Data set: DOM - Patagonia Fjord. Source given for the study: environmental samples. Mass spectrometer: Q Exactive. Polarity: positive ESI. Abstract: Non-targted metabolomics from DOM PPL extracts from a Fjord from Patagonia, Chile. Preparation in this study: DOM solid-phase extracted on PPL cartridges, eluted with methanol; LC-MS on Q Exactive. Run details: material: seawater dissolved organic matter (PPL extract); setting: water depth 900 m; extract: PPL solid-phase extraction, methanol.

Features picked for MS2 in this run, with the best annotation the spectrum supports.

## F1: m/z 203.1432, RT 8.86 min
strong (>30%): 95.0856 [C7H11+] 105.0699 [C8H9+] 119.0856 [C9H11+] 129.0699 [C10H9+] 143.0856 [C11H11+] 147.1168 [C11H15+] 157.1013 [C12H13+] 159.1169 [C12H15+] 185.1325 [C14H17+] 203.1431 [C14H19O+ precursor]
medium (5-30%): 81.0701 [C6H9+] 85.0649 [C5H9O+] 91.0543 [C7H7+] 93.0699 [C7H9+] 107.0856 [C8H11+] 109.1013 [C8H13+] 117.0699 [C9H9+] 121.1011 131.0854 [C10H11+] 133.1011 [C10H13+] 142.0775 145.1012 [C11H13+] 147.0804 [C10H11O+] 161.0962 [C11H13O+] 161.1325 [C12H17+] 164.0777 175.1117 175.1480 [C13H19+]
Identity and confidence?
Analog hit: 5-hydroxyculmorin | CC1(C)C(O)CCC2(C)C3C(O)CC2(C)C(O)C31 | [M+H-2H2O]+ | delta -16.0313 | -CH4. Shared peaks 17, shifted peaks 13. That gives C14H19O+. The scaffold is a hypothesis.

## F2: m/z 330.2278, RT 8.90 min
strong (>30%): 95.0855 [C7H11+] 107.0855 [C8H11+] 109.1012 [C8H13+] 123.0804 125.0960 [C8H13O+] 127.0753 [C7H11O2+] 137.0961 [C9H13O+] 255.1590 [C14H23O4+]
medium (5-30%): 83.0856 [C6H11+] 93.0699 [C7H9+] 95.0491 [C6H7O+] 97.0648 [C6H9O+] 111.0804 [C7H11O+] 113.0596 [C6H9O2+] 113.0960 [C7H13O+] 119.0856 [C9H11+] 121.1012 135.1168 [C10H15+] 137.0598 [C8H9O2+] 153.1274 [C10H17O+] 155.1066 [C9H15O2+] 159.1169 [C12H15+] 177.1274 [C12H17O+] 179.1066 [C11H15O2+] 195.1378 [C12H19O2+] 221.1535 [C14H21O2+] 277.1798 [C17H25O3+] 295.1909 [C17H27O4+]
What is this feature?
Ion formula C17H32NO5+; adduct and structure open. Confidence 0.99.

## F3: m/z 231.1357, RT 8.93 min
strong (>30%): 135.1168 [C10H15+] 153.1274 [C10H17O+] 231.1367 [C13H20NaO2+ precursor]
medium (5-30%): 79.0544 [C6H7+] 81.0700 [C6H9+] 83.0856 [C6H11+] 93.0699 [C7H9+] 95.0855 [C7H11+] 97.0648 [C6H9O+] 107.0855 [C8H11+] 109.1012 [C8H13+] 121.1011 123.0803 145.1012 [C11H13+] 163.1117 [C11H15O+]
weak (<5%): 83.0493 [C5H7O+] 85.0649 [C5H9O+] 111.0805 [C7H11O+] 111.1168 [C8H15+] 119.0854 [C9H11+] 171.1166 [C13H15+] 173.0960 181.1220 [C11H17O2+] 185.1333 185.1517 189.1272 [C13H17O+] 213.1277
Annotation?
Ion formula C13H20NaO2+; adduct and structure open. Another ion of the same compound would help confirm this. Confidence 0.98.

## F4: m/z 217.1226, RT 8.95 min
strong (>30%): 111.0441 [C6H7O2+] 157.1012 [C12H13+] 171.1168 [C13H15+] 189.1274 [C13H17O+] 199.1117 [C14H15O+] 217.1225 [C14H17O2+ precursor]
medium (5-30%): 77.0058 83.0493 [C5H7O+] 83.0857 [C6H11+] 85.1012 [C6H13+] 91.0212 97.1012 [C7H13+] 111.1168 119.0855 [C9H11+] 131.0855 [C10H11+] 133.1012 [C10H13+] 142.0777 143.0855 [C11H11+] 156.0934 [C12H12+•] 159.0806 [C11H11O+] 159.1169 [C12H15+] 173.0961 [C12H13O+] 173.1326 [C13H17+] 175.1117 [C12H15O+]
weak (<5%): 99.0439 [C5H7O2+] 133.0649 [C9H9O+] 145.1012 [C11H13+] 161.0962 [C11H13O+]
Annotation?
Ion formula C14H17O2+; adduct and structure open. Confidence 1.00.

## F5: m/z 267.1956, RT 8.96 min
strong (>30%): 249.1846 [C16H25O2+]
medium (5-30%): 95.0854 [C7H11+] 107.0854 [C8H11+] 121.1010 133.1010 [C10H13+] 147.1166 [C11H15+] 161.1323 [C12H17+] 163.1479 [C12H19+] 165.1272 177.1635 [C13H21+] 189.1635 [C14H21+] 203.1793 [C15H23+] 207.1741 [C14H23O+] 213.1636 [C16H21+] 221.1898 [C15H25O+] 231.1742 [C16H23O+]
weak (<5%): 109.1011 [C8H13+] 149.1323 [C11H17+]
Best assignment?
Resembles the [M+H-H2O]+ spectrum of 12,15-dihydroxy-7-methyl-8-oxabicyclo[11.3.0]hexadeca-2,10-dien-9-one (CC1CCCC=CC2CC(O)CC2C(O)C=CC(=O)O1, m/z 263.1642); the precursor differs by +H4. 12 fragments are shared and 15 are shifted. Ion formula C16H27O3+. Most simply four more hydrogens, position undetermined. The formula is firmer than the structure.

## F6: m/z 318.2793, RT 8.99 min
strong (>30%): 91.0543 [C7H7+] 183.1744 [C12H23O+] 318.2785 [C21H36NO+ precursor]
medium (5-30%): 84.0809 [C5H10N+] 109.1012 [C8H13+] 127.1117 [C8H15O+] 226.2165 [C14H28NO+]
weak (<5%): 136.1121 [C9H14N+]
Annotation?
Ion formula C21H36NO+; adduct and structure open. Confidence 1.00.

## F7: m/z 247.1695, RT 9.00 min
strong (>30%): 119.0855 [C9H11+] 124.0870 145.1012 [C11H13+] 187.1481 [C14H19+] 229.1587 [C16H21O+] 247.1693 [C16H23O2+ precursor]
medium (5-30%): 79.0545 [C6H7+] 81.0701 [C6H9+] 91.0543 [C7H7+] 93.0700 [C7H9+] 95.0855 [C7H11+] 105.0699 [C8H9+] 107.0855 [C8H11+] 117.0698 [C9H9+] 121.1011 131.0856 [C10H11+] 133.1012 [C10H13+] 147.1168 [C11H15+] 159.1169 [C12H15+] 169.1012 [C13H13+] 173.0964 [C12H13O+] 173.1322 [C13H17+] 185.1325 [C14H17+] 187.1119 [C13H15O+] 201.1272 [C14H17O+] 201.1634 [C15H21+] 211.1482 [C16H19+] 229.1227
Best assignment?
Ion formula C16H23O2+; adduct and structure open. Confidence 1.00.

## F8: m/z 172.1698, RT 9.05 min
strong (>30%): 172.1694 [C10H22NO+ precursor]
medium (5-30%): 88.0757 [C4H10NO+] 102.0913 [C5H12NO+]
weak (<5%): 85.1012 [C6H13+] 100.0756 [C5H10NO+] 116.1069 [C6H14NO+]
Identity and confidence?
Likely formula C10H21NO ([M+H]+, ion C10H22NO+). Confidence 1.00.
Possible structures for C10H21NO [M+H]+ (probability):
  Decanamide, CCCCCCCCCC(N)=O, p=20%
  something else, p=80%

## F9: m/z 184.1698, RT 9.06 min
strong (>30%): 83.0857 [C6H11+] 149.1326 [C11H17+] 167.1430 [C11H19O+] 184.1695 [C11H22NO+ precursor]
medium (5-30%): 79.0544 [C6H7+] 81.0700 [C6H9+] 86.0602 [C4H8NO+] 91.0543 [C7H7+] 93.0699 [C7H9+] 95.0855 [C7H11+] 96.0887 97.0649 [C6H9O+] 97.1011 [C7H13+] 100.0757 [C5H10NO+] 107.0856 [C8H11+] 109.1012 [C8H13+] 111.0806 [C7H11O+] 114.0914 [C6H12NO+] 121.1013 123.1169 [C9H15+] 125.0962 [C8H13O+] 125.1326 [C9H17+] 128.1069 [C7H14NO+] 140.0487 142.1591 [C9H20N+] 152.0584 161.0641 167.0702
What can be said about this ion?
Ion formula C11H22NO+; adduct and structure open. Confidence 1.00.
Possible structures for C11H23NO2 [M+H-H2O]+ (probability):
  3-hydroxyundecanamide, CCCCCCCCC(O)CC(N)=O, p=5%
  something else, p=95%

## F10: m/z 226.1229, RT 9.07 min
strong (>30%): 91.0543 [C7H7+]
medium (5-30%): 148.0756 [C9H10NO+] 181.1012 [C14H13+] 226.1228 [C15H16NO+ precursor]
Best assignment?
Ion formula C15H16NO+; adduct and structure open. Confidence 1.00.

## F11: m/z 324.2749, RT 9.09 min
strong (>30%): 115.1118 [C7H15O+] 117.0911 [C6H13O2+] 173.1537 [C10H21O2+] 307.2480 [C16H35O5+]
medium (5-30%): 97.0649 [C6H9O+] 97.1012 [C7H13+] 99.0441 [C5H7O2+] 101.0962 [C6H13O+] 123.0803 147.0385 175.1329 [C9H19O3+] 247.1326 260.2087 261.1845 264.1313 274.1163 289.1434 289.1794 306.1415 307.1534 307.1902
weak (<5%): 141.0547 218.0531 231.1960 [C13H27O3+]
What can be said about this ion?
Likely formula C16H34O5 ([M+NH4]+, ion C16H38NO5+). Confidence 0.95.
Possible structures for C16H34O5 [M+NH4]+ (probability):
  CCCCOCC(C)OCC(C)OCC(C)OCC(C)O, p=45%
  3-[3-[3-(3-butoxypropoxy)propoxy]propoxy]propan-1-ol, CCCCOCCCOCCCOCCCOCCCO, p=16%
  2-[2-[2-(2-butoxypropoxy)propoxy]propoxy]propan-1-ol, CCCCOC(C)COC(C)COC(C)COC(C)CO, p=4%
  something else, p=35%

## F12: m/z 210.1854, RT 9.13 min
strong (>30%): 210.1853 [C13H24NO+ precursor]
medium (5-30%): 81.0701 [C6H9+] 83.0857 [C6H11+] 95.0856 [C7H11+] 109.1013 [C8H13+]
weak (<5%): 79.0545 [C6H7+] 84.0809 [C5H10N+] 85.0649 [C5H9O+] 91.0542 [C7H7+] 93.0699 [C7H9+] 97.0648 [C6H9O+] 97.1013 [C7H13+] 98.0965 [C6H12N+] 100.0757 [C5H10NO+] 105.0699 [C8H9+] 107.0855 [C8H11+] 111.0805 [C7H11O+] 119.0854 121.1012 123.1165 [C9H15+] 128.1067 [C7H14NO+] 133.1011 [C10H13+] 147.1167 [C11H15+] 163.1481 [C12H19+] 175.1481 [C13H19+] 182.1902 [C12H24N+] 192.1742 [C13H22N+] 198.0798
What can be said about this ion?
Ion formula C13H24NO+; adduct and structure open. Confidence 1.00.

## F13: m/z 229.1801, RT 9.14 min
strong (>30%): 81.0701 [C6H9+] 83.0857 [C6H11+] 95.0856 [C7H11+] 109.1013 [C8H13+] 123.1168 [C9H15+] 165.1639 [C12H21+] 175.1482 [C13H19+] 229.1806 [C13H25O3+ precursor]
medium (5-30%): 93.0700 [C7H9+] 97.0648 [C6H9O+] 97.1013 [C7H13+] 105.0698 [C8H9+] 107.0856 [C8H11+] 109.0649 111.0805 [C7H11O+] 113.0598 119.0855 [C9H11+] 127.0754 133.1011 [C10H13+] 135.1168 [C10H15+] 137.0962 147.1169 [C11H15+] 151.1117 169.1227 183.1744 [C12H23O+] 193.1587 [C13H21O+] 211.1118 211.1685 [C13H23O2+]
Which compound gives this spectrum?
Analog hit: Brassylic acid | O=C(O)CCCCCCCCCCCC(=O)O | [M+H-H2O]+ | delta +2.0157 | +H2. 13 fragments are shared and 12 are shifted. Ion formula C13H25O3+. Treat the relationship as a lead only.

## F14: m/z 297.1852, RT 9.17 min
strong (>30%): 109.1012 [C8H13+] 123.0804 125.0961 [C8H13O+] 163.1118 [C11H15O+] 239.1642
medium (5-30%): 81.0700 [C6H9+] 83.0856 [C6H11+] 93.0699 [C7H9+] 95.0855 [C7H11+] 97.0648 [C6H9O+] 107.0855 [C8H11+] 111.0804 [C7H11O+] 113.0597 [C6H9O2+] 119.0855 [C9H11+] 121.1012 133.1012 [C10H13+] 137.0961 [C9H13O+] 145.1012 [C11H13+] 153.0910 [C9H13O2+] 159.1170 [C12H15+] 161.1325 [C12H17+] 181.1222 [C11H17O2+] 203.1430 [C14H19O+] 221.1536 [C14H21O2+] 251.1802 [C19H23+] 261.1851 279.1959 297.1851 [C20H25O2+ precursor]
What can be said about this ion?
Ion formula C20H25O2+; adduct and structure open. Confidence 0.99.

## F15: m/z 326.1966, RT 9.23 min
strong (>30%): 127.0754 [C7H11O2+] 271.1217
medium (5-30%): 139.0390 [C7H7O3+] 165.0910 [C10H13O2+] 179.1067 [C11H15O2+] 207.1017 [C12H15O3+] 223.0965 [C12H15O4+] 253.1109 263.1644 [C16H23O3+] 285.1375 289.1324 303.1479 326.1975 [C17H28NO5+ precursor]
weak (<5%): 111.0805 [C7H11O+] 309.1699 [C17H25O5+]
What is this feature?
Likely formula C17H24O5 ([M+NH4]+, ion C17H28NO5+). Confidence 0.90.

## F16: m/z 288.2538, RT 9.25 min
strong (>30%): 88.0758 [C4H10NO+] 106.0863 [C4H12NO2+]
medium (5-30%): 85.1013 [C6H13+] 227.2007 [C14H27O2+]
weak (<5%): 270.2790
Which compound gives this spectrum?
[M+H]+ of C16H33NO3: Lauryl diethanolamide, CCCCCCCCCCCC(=O)N(CCO)CCO, or an isomer much like it. Confidence 0.99.
Possible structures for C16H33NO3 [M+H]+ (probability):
  Lauryl diethanolamide, CCCCCCCCCCCC(=O)N(CCO)CCO, p=16%
  something else, p=84%

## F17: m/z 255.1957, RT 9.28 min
strong (>30%): 95.0855 [C7H11+] 107.0855 [C8H11+] 109.1012 [C8H13+] 121.1011 135.1168 [C10H15+] 161.1325 [C12H17+] 177.1637 [C13H21+] 179.1430 [C12H19O+] 191.1794 [C14H23+] 219.1744 [C15H23O+] 237.1849 [C15H25O2+]
medium (5-30%): 83.0857 [C6H11+] 85.0649 [C5H9O+] 99.0804 [C6H11O+] 111.0804 [C7H11O+] 113.0597 [C6H9O2+] 113.0960 [C7H13O+] 119.0855 [C9H11+] 123.0804 123.1167 [C9H15+] 125.0961 [C8H13O+] 137.0960 [C9H13O+] 151.1118 [C10H15O+] 159.1169 [C12H15+] 163.1481 [C12H19+] 175.1481 [C13H19+] 177.1276 [C12H17O+] 201.1636 [C15H21+]
What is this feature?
Ion formula C15H27O3+; adduct and structure open. Confidence 1.00.

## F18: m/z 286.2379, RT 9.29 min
strong (>30%): 95.0856 [C7H11+] 142.1227 [C8H16NO+] 177.1638 [C13H21+] 195.1744 [C13H23O+] 212.2010 [C13H26NO+] 230.2117 [C13H28NO2+] 269.2112 [C16H29O3+]
medium (5-30%): 81.0701 [C6H9+] 83.0857 [C6H11+] 93.0700 [C7H9+] 97.0649 [C6H9O+] 97.1012 [C7H13+] 100.0757 [C5H10NO+] 107.0856 [C8H11+] 109.1013 [C8H13+] 111.0805 [C7H11O+] 111.1169 [C8H15+] 119.0855 [C9H11+] 121.1012 123.1168 [C9H15+] 125.0962 [C8H13O+] 133.1012 [C10H13+] 135.1169 [C10H15+] 139.1117 [C9H15O+] 175.1482 [C13H19+] 210.1854 [C13H24NO+] 213.1850 [C13H25O2+] 268.2636
Best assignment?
Ion formula C16H32NO3+; adduct and structure open. Confidence 0.97.

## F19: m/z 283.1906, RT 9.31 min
strong (>30%): 91.0542 [C7H7+] 121.0648 [C8H9O+] 141.0697 [C11H9+] 149.0961 [C10H13O+] 159.1168 183.1168 [C14H15+] 201.1273 [C14H17O+] 219.1380 [C14H19O2+]
medium (5-30%): 81.0701 [C6H9+] 85.0649 [C5H9O+] 93.0699 [C7H9+] 95.0855 [C7H11+] 97.0648 [C6H9O+] 105.0699 [C8H9+] 107.0855 [C8H11+] 109.0648 [C7H9O+] 109.1012 [C8H13+] 117.0698 [C9H9+] 119.0855 [C9H11+] 121.1011 123.0804 131.0855 [C10H11+] 133.1012 [C10H13+] 145.1012 [C11H13+] 155.0856 [C12H11+] 157.1011 173.1325 [C13H17+] 251.1642 [C15H23O3+]
Best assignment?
Likely formula C16H26O4 ([M+H]+, ion C16H27O4+). Confidence 0.95.

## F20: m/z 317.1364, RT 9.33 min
strong (>30%): 317.1360 [C16H22NaO5+ precursor]
medium (5-30%): 81.0701 [C6H9+] 85.0650 [C5H9O+] 93.0700 [C7H9+] 95.0856 [C7H11+] 97.0649 [C6H9O+] 99.0443 [C5H7O2+] 105.0701 [C8H9+] 107.0856 [C8H11+] 109.0649 [C7H9O+] 109.1012 [C8H13+] 119.0857 [C9H11+] 121.1012 123.0417 [C5H8NaO2+] 123.0805 125.0961 [C8H13O+] 133.1013 [C10H13+] 157.1013 [C12H13+] 174.9524 203.1052 [C11H16NaO2+] 249.1848 259.1307 [C14H20NaO3+] 271.1694 271.2057 299.1638 299.2005
weak (<5%): 159.1169 [C12H15+] 217.1210
Annotation?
Likely formula C16H22O5 ([M+Na]+, ion C16H22NaO5+). Confidence 0.93.

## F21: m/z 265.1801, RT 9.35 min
strong (>30%): 131.0855 [C10H11+] 133.1012 [C10H13+] 157.1013 173.1326 [C13H17+] 175.1118 [C12H15O+] 191.1430 [C13H19O+] 205.1588 [C14H21O+] 215.1432 [C15H19O+] 233.1537 [C15H21O2+] 247.1695 [C16H23O2+] 265.1819 [C16H25O3+ precursor]
medium (5-30%): 91.0543 [C7H7+] 93.0700 [C7H9+] 95.0856 [C7H11+] 105.0699 [C8H9+] 107.0855 [C8H11+] 109.1013 [C8H13+] 119.0856 [C9H11+] 121.1012 123.0805 145.1012 [C11H13+] 147.1169 [C11H15+] 149.0961 [C10H13O+] 149.1325 [C11H17+] 159.1171 [C12H15+] 163.1118 [C11H15O+] 189.1273 [C13H17O+] 197.1324
Best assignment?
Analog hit: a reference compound | COC(=O)C1=CC(O)C23OOC1CC2(C)CCC3C(C)C | [M+H-2H2O]+ | delta +4.0313 | +H4. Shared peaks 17, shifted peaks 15. That gives C16H25O3+. Treat the relationship as a lead only.

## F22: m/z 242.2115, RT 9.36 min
strong (>30%): 242.2113 [C14H28NO2+ precursor]
medium (5-30%): 81.0700 [C6H9+] 83.0856 [C6H11+] 93.0699 [C7H9+] 95.0855 [C7H11+] 107.0855 [C8H11+] 109.1012 [C8H13+] 119.0855 [C9H11+] 133.1011 [C10H13+] 175.1480 [C13H19+] 210.1851 [C13H24NO+] 225.1848 [C14H25O2+]
weak (<5%): 79.0544 [C6H7+] 91.0542 [C7H7+] 97.0648 [C6H9O+] 97.1011 [C7H13+] 100.0756 [C5H10NO+] 105.0698 [C8H9+] 111.0804 [C7H11O+] 114.0913 [C6H12NO+] 121.1011 123.1166 [C9H15+] 125.0961 [C8H13O+] 135.1168 147.1167 [C11H15+] 149.1324 [C11H17+] 192.1746 [C13H22N+] 193.1585 [C13H21O+]
What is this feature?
Ion formula C14H28NO2+; adduct and structure open. Confidence 1.00.
